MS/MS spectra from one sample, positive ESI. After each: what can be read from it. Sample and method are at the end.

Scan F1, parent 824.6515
[(119.090,11), (123.119,13), (168.069,14), (179.112,13), (183.781,12), (184.074,100) "C5H15NO4P+", (185.077,13), (187.081,11), (264.268,10) "C18H34N+", (366.136,11), (422.359,11), (455.312,10) "C22H48O7P+", (501.392,11) "C32H53O4+", (650.438,11), (726.551,12), (765.591,13), (770.583,11), (824.656,12) "precursor"]
Annotation: [M+H]+ of PC O-40:4, C48H90NO7P (rule-based lipid annotation). Observed at 7.9 min.

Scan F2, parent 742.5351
[(84.104,11), (184.074,100), (185.077,11), (244.986,11) "C8H6O7P+", (263.232,10), (265.254,12) "C18H33O+", (308.298,11), (319.203,14) "C16H32O4P+", (328.222,10) "C14H35NO5P+", (340.328,16), (367.243,11) "C28H31+", (399.172,11), (406.300,11), (541.303,10), (601.398,10), (601.515,49), (739.521,11), (740.496,11)]
Annotation: The ion is C41H77NO8P+. Class: Glycerophospholipids. Observed at 8.7 min.

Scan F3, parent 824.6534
[(86.097,10) "C5H12N+", (124.997,9), (184.074,100), (185.075,11), (220.031,4), (256.875,4), (262.255,5), (265.271,5), (289.249,5), (292.119,4), (305.971,6), (405.227,5), (445.189,5), (667.618,6), (707.453,5), (770.720,5), (822.632,5), (824.643,13) "precursor"]
Annotation: Level 3: PC O-40:4 | C48H90NO7P | [M+H]+. Only the total of carbons and double bonds is known. Observed at 9.0 min.

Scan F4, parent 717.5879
[(86.103,3), (115.081,3), (121.102,3), (122.019,3), (125.001,10) "C2H6O4P+", (130.898,3), (180.802,3), (184.074,100), (185.078,5), (185.118,3), (393.300,3), (419.321,3), (446.192,2), (573.479,4), (574.495,3), (575.503,14), (576.505,7), (577.521,4)]
Annotation: sphingomyelin; SM 35:1;O2; C40H81N2O6P; [M+H]+. Sum composition; the individual chains are not resolved. Observed at 9.8 min.

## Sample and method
Species named by the depositors: Homo sapiens
MS platform: maXis
Preparation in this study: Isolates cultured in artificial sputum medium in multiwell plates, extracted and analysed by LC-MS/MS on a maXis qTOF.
Material: culture
Medium: artificial sputum medium
Data set: CF Strains ASM Media
Keywords: Cystic Fibrosis, isolates, pathogen
Accession: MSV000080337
